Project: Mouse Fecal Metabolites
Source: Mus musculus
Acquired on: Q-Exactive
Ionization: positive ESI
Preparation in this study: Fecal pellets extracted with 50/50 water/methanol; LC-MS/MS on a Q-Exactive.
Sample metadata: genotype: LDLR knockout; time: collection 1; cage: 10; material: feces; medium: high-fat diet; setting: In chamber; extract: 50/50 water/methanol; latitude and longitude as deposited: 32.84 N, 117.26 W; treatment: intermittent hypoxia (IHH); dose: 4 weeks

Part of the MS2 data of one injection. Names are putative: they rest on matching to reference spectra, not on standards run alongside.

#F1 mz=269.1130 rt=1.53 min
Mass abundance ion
70.065 232 C4H8N+
72.081 93 C4H10N+
84.081 376 C5H10N+
86.096 170 C5H12N+
110.071 107
114.066 73
120.081 114 C8H10N+
130.087 102 C6H12NO2+
134.097 662 C9H12N+
156.077 75
161.107 375 C10H13N2+
162.111 74
178.086 836 C10H12NO2+ (loss of C2H5NO3)
179.090 104
197.129 133 C10H17N2O2+ (loss of C2O3)
205.097 999 C11H13N2O2+ (loss of CH2O2 + H2O)
206.100 134
223.108 130 C11H15N2O3+ (loss of CH2O2)
ID: Ion C12H17N2O5+, likely [M+H]+ of C12H16N2O5; structure open. Likely class: Carboxylic acids and derivatives.
Candidates for C12H16N2O5 [M+H]+, with the chance of each: 18% NC(CCCCn1c(C=O)ccc1C(=O)O)C(=O)O (in silico); 82% something else

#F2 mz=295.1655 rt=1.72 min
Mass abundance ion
70.065 128 C4H8N+
72.081 77 C4H10N+
84.044 58 C4H6NO+
84.081 367 C5H10N+
86.097 558 C5H12N+
114.066 61
116.071 61 C5H10NO2+
120.081 156 C8H10N+
121.065 54 C8H9O+
129.103 53 C6H13N2O+
130.087 97 C6H12NO2+
136.076 999 C8H10NO+
137.080 98
182.012 113
182.081 56 C9H12NO3+
191.118 147 C11H15N2O+
206.118 52 C12H16NO2+ (loss of C3H7NO2)
278.115 54
ID: H-Leu-Tyr-OH, CC(C)CC(N)C(=O)NC(Cc1ccc(O)cc1)C(=O)O or a close isomer (C15H22N2O4, [M+H]+). Likely class: Carboxylic acids and derivatives.
Candidates for C15H22N2O4 [M+H]+, with the chance of each: 44% H-Leu-Tyr-OH, CC(C)CC(N)C(=O)NC(Cc1ccc(O)cc1)C(=O)O; 7% Ile-Tyr, CCC(C)C(N)C(=O)NC(Cc1ccc(O)cc1)C(=O)O; 49% something else

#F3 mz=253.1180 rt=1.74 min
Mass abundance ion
70.065 372 C4H8N+
72.081 150 C4H10N+
84.081 780 C5H10N+
86.097 528 C5H12N+
110.072 230
120.082 270
129.102 147 C6H13N2O+
130.087 141 C6H12NO2+
134.097 209 C9H12N+
140.034 148 C6H6NO3+
162.055 619 C9H8NO2+ (loss of C3H9NO2)
173.133 156
190.053 568
192.150 228
208.061 999 C10H10NO4+ (loss of C2H7N)
210.160 581
211.167 176
236.056 469
ID: Composition C12H17N2O4+; not identified further.

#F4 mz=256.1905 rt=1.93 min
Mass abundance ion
69.070 22 C5H9+
70.065 42 C4H8N+
72.081 28 C4H10N+
81.070 18 C6H9+
84.081 74 C5H10N+
86.096 116 C5H12N+
105.071 21 C8H9+
110.071 28
114.066 26
121.065 54 C8H9O+
123.044 32 C7H7O2+
144.102 190 C7H14NO2+
156.079 20
165.055 27
220.170 52 C14H22NO+ (loss of 2 H2O)
238.180 115 C14H24NO2+ (loss of H2O)
239.184 22
256.190 999 C14H26NO3+ (precursor)
ID: Ion C14H26NO3+, likely [M+H]+ of C14H25NO3; structure open.

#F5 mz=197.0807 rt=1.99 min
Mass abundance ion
74.097 78
81.070 47 C6H9+
84.081 142
95.049 133 C6H7O+
105.070 192 C8H9+ (loss of C2H4O4)
123.044 430 C7H7O2+ (loss of C3H6O2)
133.065 62 C9H9O+ (loss of CH2O2 + H2O)
135.081 81 C9H11O+ (loss of CH2O3)
137.061 103
140.047 461
151.075 178 C9H11O2+ (loss of CH2O2)
152.072 61
152.107 96
155.071 105 C8H11O3+ (loss of C2H2O)
161.060 167 C10H9O2+ (loss of 2 H2O)
179.070 999 C10H11O3+ (loss of H2O)
180.075 139
180.104 60
ID: Formula only (level 4): C10H12O4, [M+H]+.

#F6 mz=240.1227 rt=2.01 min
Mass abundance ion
70.065 26 C4H8N+
82.065 26 C5H8N+
84.081 89 C5H10N+
86.096 30 C5H12N+
126.055 80 C6H8NO2+
138.055 35 C7H8NO2+
148.112 43 C10H14N+ (loss of C2H4O4)
175.123 92
194.118 612 C11H16NO2+ (loss of CH2O2)
195.122 78
197.092 38
211.144 46
221.128 52
222.112 32 C12H16NO3+ (loss of H2O)
240.123 999 C12H18NO4+ (precursor)
ID: Ion C12H18NO4+, likely [M+H]+ of C12H17NO4; structure open. Likely class: Carboxylic acids and derivatives.

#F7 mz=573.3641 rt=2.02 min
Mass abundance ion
135.080 54 C9H11O+
151.112 64 C10H15O+
173.132 49 C13H17+
175.112 43 C12H15O+
179.107 51 C11H15O2+
191.143 64 C13H19O+
193.122 79 C12H17O2+
205.159 43 C14H21O+
215.143 70 C15H19O+
233.153 231 C15H21O2+
251.164 223 C15H23O3+
269.174 999 C15H25O4+
270.177 186
ID: Composition C30H53O10+; not identified further.

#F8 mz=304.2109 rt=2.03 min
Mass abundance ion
72.081 231
84.081 129
86.096 100
118.050 107
135.081 96 C9H11O+
151.112 97 C10H15O+
159.092 150
179.107 86
188.071 181
191.143 99 C13H19O+
193.122 114 C12H17O2+
205.097 116
215.146 95
233.153 306 C15H21O2+ (loss of H9NO3)
251.164 263 C15H23O3+ (loss of 2 H2O + NH3)
269.174 999 C15H25O4+ (loss of H2O + NH3)
270.177 182
287.143 92
ID: Composition C15H30NO5+; not identified further.

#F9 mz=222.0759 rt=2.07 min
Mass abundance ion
81.070 253 C6H9+
84.081 527
95.085 328
107.086 295 C8H11+
109.101 166
119.085 171 C9H11+
120.081 179 C8H10N+
121.103 151
123.117 152
130.065 490 C9H8N+ (loss of C2H4O4)
148.076 233 C9H10NO+ (loss of C2H2O3)
158.060 145 C10H8NO+ (loss of CH2O2 + H2O)
159.119 199
164.070 365 C9H10NO2+ (loss of C2H2O2)
176.071 999 C10H10NO2+ (loss of CH2O2)
177.076 170
182.082 183
222.077 177 C11H12NO4+ (precursor)
ID: Ion C11H12NO4+, likely [M+H]+ of C11H11NO4; structure open.

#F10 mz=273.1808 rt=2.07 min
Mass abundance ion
70.065 521 C4H8N+
72.081 35 C4H10N+
84.081 82 C5H10N+
86.096 98 C5H12N+
91.054 28 C7H7+
125.096 34 C8H13O+
159.091 29 C10H11N2+
182.154 29 C11H20NO+ (loss of C2H5NO3)
193.121 36 C12H17O2+ (loss of CH8N2O2)
202.085 33
209.107 46
210.149 56 C12H20NO2+ (loss of CH5NO2)
211.131 37
219.150 82 C13H19N2O+ (loss of 3 H2O)
237.160 53 C13H21N2O2+ (loss of 2 H2O)
255.113 112
255.170 159 C13H23N2O3+ (loss of H2O)
273.180 999 C13H25N2O4+ (precursor)
ID: Ion formula probably C13H25N2O4+.

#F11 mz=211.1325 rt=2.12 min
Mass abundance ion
69.071 129 C5H9+ (piece *CC=CCC)
84.081 96
91.054 144 C7H7+
93.070 138 C7H9+
105.070 129 C8H9+
107.085 81 C8H11+
109.065 103 C7H9O+
131.086 82 C10H11+ (loss of C2H8O3)
133.101 999 C10H13+ (loss of C2H6O3)
134.105 138
137.060 95 C8H9O2+ (loss of C4H10O)
146.060 382
147.117 251 C11H15+ (loss of CH2O2 + H2O)
151.112 556 C10H15O+ (piece *C1CCC(=O)C1CC=CCC)
155.070 175 C8H11O3+ (piece *CC1C(=O)CCC1CC(=O)O)
175.112 104 C12H15O+ (loss of 2 H2O)
193.122 254 C12H17O2+ (loss of H2O)
211.131 255 C12H19O3+ (precursor)
ID: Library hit: Jasmonic acid; C12H18O3; [M+H]+; CCC=CCC1C(=O)CCC1CC(=O)O. No standard was run, so an isomer is possible.

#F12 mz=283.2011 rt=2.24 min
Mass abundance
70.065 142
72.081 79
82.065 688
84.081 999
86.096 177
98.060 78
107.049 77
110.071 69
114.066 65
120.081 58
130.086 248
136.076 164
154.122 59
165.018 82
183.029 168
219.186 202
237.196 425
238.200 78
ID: No confident match or formula.

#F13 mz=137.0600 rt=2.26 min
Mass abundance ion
81.070 30 C6H9+ (loss of C2O2)
91.054 731 C7H7+ benzyl/tropylium
92.057 66
109.065 51 C7H9O+ (loss of CO)
119.049 507 C8H7O+ (loss of H2O)
120.052 61
137.060 999 C8H9O2+ (precursor)
ID: C8H8O2, seen as [M+H]+. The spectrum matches Phenylacetic acid, O=C(O)Cc1ccccc1 (MSI level 2). (Benzenoids > Benzene and substituted derivatives)

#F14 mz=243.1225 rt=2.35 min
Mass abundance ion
91.054 66 C7H7+
117.070 62 C9H9+
119.086 780 C9H11+
120.089 93
125.060 66 C7H9O2+
133.101 189 C10H13+
137.096 215 C9H13O+
147.080 69 C10H11O+ (loss of C2H8O4)
149.096 57 C10H13O+ (loss of C2H6O4)
161.096 404 C11H13O+ (loss of CH6O4)
162.099 61
165.091 615 C10H13O2+ (loss of C2H6O3)
166.094 82
179.107 999 C11H15O2+ (loss of CH2O2 + H2O)
180.110 158
189.091 179 C12H13O2+ (loss of 3 H2O)
207.102 208 C12H15O3+ (loss of 2 H2O)
225.112 113 C12H17O4+ (loss of H2O)
ID: Composition C12H19O5+; not identified further.

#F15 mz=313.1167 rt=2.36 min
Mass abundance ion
70.065 62 C4H8N+
84.081 101 C5H10N+
86.096 58
123.044 143 C7H7O2+
126.055 999 C6H8NO2+
127.059 71
130.065 62 C9H8N+
136.039 51 C7H6NO2+
138.055 102 C7H8NO2+
146.060 227 C9H8NO+
170.060 60 C11H8NO+
177.055 51 C10H9O3+
184.061 319 C8H10NO4+
188.071 349 C11H10NO2+
189.074 51
243.064 57 C14H11O4+ (loss of C3H6N2)
295.095 116
313.118 748 C17H17N2O4+ (precursor)
ID: Ion C17H17N2O4+, likely [M+H]+ of C17H16N2O4; structure open.
Candidates for C17H16N2O4 [M+H]+, with the chance of each: 50% Calipyridone C, Cc1cc(O)cc(=O)n1C(Cc1c[nH]c2ccccc12)C(=O)O; 3% 2-(2,6-dihydroxyanilino)-3-(1H-indol-3-yl)propanoic acid, O=C(O)C(Cc1c[nH]c2ccccc12)Nc1c(O)cccc1O; 47% something else

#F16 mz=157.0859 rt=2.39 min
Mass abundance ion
55.018 58 C3H3O+
55.055 615 C4H7+
69.070 343 C5H9+ (loss of C3H4O3)
83.086 999 C6H11+ (loss of C2H2O3)
84.089 79
93.070 51 C7H9+ (loss of CH2O2 + H2O)
97.007 50
106.992 45
110.071 99
111.081 65 C7H11O+ (loss of CH2O2)
125.003 136
128.951 41
ID: Composition C8H13O3+; not identified further.

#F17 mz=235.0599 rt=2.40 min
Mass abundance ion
84.081 181
107.049 149 C7H7O+
111.044 122 C6H7O2+
117.071 288 C9H9+
120.081 103
133.065 999 C9H9O+
134.068 116
145.065 953 C10H9O+ (loss of C2H2O4)
146.069 120
155.071 130
161.060 799 C10H9O2+ (loss of C2H2O3)
171.044 179 C11H7O2+ (loss of CH2O2 + H2O)
173.083 167
189.055 663 C11H9O3+ (loss of CH2O2)
199.039 127 C12H7O3+ (loss of 2 H2O)
217.050 144 C12H9O4+ (loss of H2O)
217.107 341
235.060 999 C12H11O5+ (precursor)
ID: Best formula C12H10O5 as [M+H]+; not identified further.

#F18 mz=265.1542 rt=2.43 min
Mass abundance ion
55.055 54 C4H7+
72.081 999 C4H10N+
73.084 46
84.081 60 C5H10N+
87.044 45 C4H7O2+
100.076 704 C5H10NO+
107.049 203 C7H7O+
118.086 293 C5H12NO2+
120.081 160 C8H10N+
166.086 158 C9H12NO2+ (loss of C5H9NO)
ID: Ion C14H21N2O3+, likely [M+H]+ of C14H20N2O3; structure open. Likely class: Carboxylic acids and derivatives.
Candidates for C14H20N2O3 [M+H]+, with the chance of each: 38% Valylphenylalanine, CC(C)C(N)C(=O)NC(Cc1ccccc1)C(=O)O; 62% something else

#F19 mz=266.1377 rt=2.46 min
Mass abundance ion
72.081 114 C4H10N+
84.081 54 C5H10N+
87.044 60 C4H7O2+
100.076 999 C5H10NO+
101.079 63
107.049 325 C7H7O+
118.086 407 C5H12NO2+
120.081 47 C8H10N+
206.081 59 C11H12NO3+ (loss of C3H8O)
222.112 71 C12H16NO3+ (loss of C2H4O)
249.148 55
250.106 41 C13H16NO4+ (loss of CH4)
266.138 95 C14H20NO4+ (precursor)
ID: Composition C14H20NO4+; not identified further.

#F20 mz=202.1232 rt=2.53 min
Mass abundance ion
67.055 39 C5H7+
84.044 13 C4H6NO+
84.081 29 C5H10N+
86.096 22 C5H12N+
95.086 19 C7H11+
109.101 65 C8H13+ (loss of C5H3NO)
119.086 20 C9H11+ (loss of C4H5NO)
126.055 15
155.107 15
159.119 16
173.117 32
174.055 51
174.091 288 C11H12NO+ (loss of C2H4)
175.095 34
202.123 999 C13H16NO+ (precursor)
ID: Composition C13H16NO+; not identified further.

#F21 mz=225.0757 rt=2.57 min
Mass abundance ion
84.081 50
91.054 127 C7H7+ benzyl/tropylium
119.049 367 C8H7O+
119.086 72
147.044 408 C9H7O2+ coumaroyl acylium
148.047 46
175.039 881 C10H7O3+ (loss of CH6O2)
176.042 123
192.042 201
207.065 999 C11H11O4+ (loss of H2O)
208.069 154
ID: Neutral formula C11H12O5 ([M+H]+); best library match Sinapic acid, SMILES C(=Cc1cc(OC)c(O)c(OC)c1)C(=O)O. No standard was run, so an isomer is possible.

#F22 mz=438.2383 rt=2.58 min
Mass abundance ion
70.065 162
72.081 430 C4H10N+
84.081 104
86.096 212
110.071 86
116.071 84
147.044 944 C9H7O2+
148.047 93
201.055 92
203.118 77 C12H15N2O+
204.102 999 C12H14NO2+
205.106 143
221.128 132 C12H17N2O2+
274.191 97 C16H24N3O+
275.174 173 C16H23N2O2+
292.201 617 C16H26N3O2+
293.204 128
438.239 373 C25H32N3O4+ (precursor)
ID: C25H31N3O4, [M+H]+: Dicoumaroyl Spermidine or an isomer (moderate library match). O=C(C=Cc1ccc(O)cc1)NCCCCNCCCNC(=O)C=Cc1ccc(O)cc1. (Benzenoids / Benzene and substituted derivatives)

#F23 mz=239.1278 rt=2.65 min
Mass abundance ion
69.034 132 C4H5O+
69.070 95 C5H9+
81.070 125 C6H9+
84.081 112
91.054 99 C7H7+
93.070 229 C7H9+
105.070 116 C8H9+
107.049 999 C7H7O+
107.086 145 C8H11+
109.065 123 C7H9O+
121.065 100 C8H9O+
133.101 186 C10H13+
147.044 267
161.096 186 C11H13O+ (loss of C2H6O3)
165.055 232 C9H9O3+ (loss of C4H10O)
175.112 208 C12H15O+ (loss of CH2O2 + H2O)
179.107 298 C11H15O2+ (loss of C2H4O2)
239.127 251 C13H19O4+ (precursor)
ID: Ion C13H19O4+; neutral C13H18O4, RDBE 5; structure open.

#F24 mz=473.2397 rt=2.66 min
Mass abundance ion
60.056 108
70.065 46 C4H8N+
72.081 560 C4H10N+
86.096 87 C5H12N+
97.076 126 C5H9N2+
107.049 59 C7H7O+
114.103 926 C5H12N3+
115.106 51
131.129 405 C5H15N4+
255.101 196 C16H15O3+
297.111 335 C18H17O4+
298.115 68
315.122 113 C18H19O5+
325.106 54 C19H17O5+
333.144 43 C17H21N2O5+
414.191 54 C23H28NO6+ (loss of CH5N3)
456.214 58 C24H30N3O6+ (loss of NH3)
473.240 999 C24H33N4O6+ (precursor)
ID: Ion C24H33N4O6+, likely [M+H]+ of C24H32N4O6; structure open.

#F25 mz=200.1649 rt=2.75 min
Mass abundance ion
69.071 47 C5H9+
74.097 97 C4H12N+
81.070 50 C6H9+
84.081 87 C5H10N+
100.077 43 C5H10NO+
123.117 44 C9H15+ (loss of C2H7NO2)
128.951 53
146.961 46
154.159 999 C10H20N+ (loss of CH2O2)
155.162 119
165.151 213
200.165 617 C11H22NO2+ (precursor)
ID: Ion C11H22NO2+, likely [M+H]+ of C11H21NO2; structure open. Likely class: Carboxylic acids and derivatives.

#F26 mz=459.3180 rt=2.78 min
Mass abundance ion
70.065 129 C4H8N+
72.081 84 C4H10N+
74.060 280 C3H8NO+
84.081 108 C5H10N+
86.096 999 C5H12N+
87.101 54
116.071 64 C5H10NO2+
120.081 71 C8H10N+
132.102 109 C6H14NO2+
187.144 98 C9H19N2O2+
199.181 419 C11H23N2O+
200.184 50
215.139 115 C10H19N2O3+
227.175 144 C12H23N2O2+
233.149 470 C10H21N2O4+
234.153 50
328.222 72 C16H30N3O4+
ID: Ion C22H43N4O6+, likely [M+H]+ of C22H42N4O6; structure open. Likely class: Polypeptides.

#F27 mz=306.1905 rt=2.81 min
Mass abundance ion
81.070 321 C6H9+
84.081 221
93.070 273 C7H9+
95.086 406 C7H11+
109.066 258 C7H9O+
121.065 919 C8H9O+
147.117 323 C11H15+
175.114 298
180.102 714
189.127 239 C13H17O+
193.122 401 C12H17O2+
199.112 264
211.133 359 C12H19O3+ (loss of C2H9NO3)
217.122 999 C14H17O2+ (loss of H11NO4)
218.126 238
235.133 989 C14H19O3+ (loss of H9NO3)
253.143 731 C14H21O4+ (loss of 2 H2O + NH3)
288.032 421
ID: Composition C14H28NO6+; not identified further.

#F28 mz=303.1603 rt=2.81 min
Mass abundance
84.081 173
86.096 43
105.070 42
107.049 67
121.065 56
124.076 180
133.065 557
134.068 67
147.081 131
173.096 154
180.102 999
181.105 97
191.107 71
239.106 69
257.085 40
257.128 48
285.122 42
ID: Not annotated.

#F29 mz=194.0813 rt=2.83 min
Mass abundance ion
58.066 109 C3H8N+
81.070 98 C6H9+
93.070 125 C7H9+
105.070 80 C8H9+ (loss of C2H3NO3)
106.065 207 C7H8N+ (loss of C3H4O3)
107.085 73 C8H11+ (loss of C2HNO3)
117.033 81 C8H5O+ (loss of C2H7NO2)
122.098 80
124.076 77 C7H10NO+ (loss of C3H2O2)
133.101 157
135.044 424 C8H7O2+ (loss of C2H5NO)
135.117 93
145.029 585 C9H5O2+ (loss of CH7NO)
149.060 101 C9H9O2+ (loss of CH3NO)
150.091 898 C9H12NO+ (loss of CO2)
151.095 94
177.055 999 C10H9O3+ (loss of NH3)
194.081 466 C10H12NO3+ (precursor)
ID: Composition C10H12NO3+; not identified further.
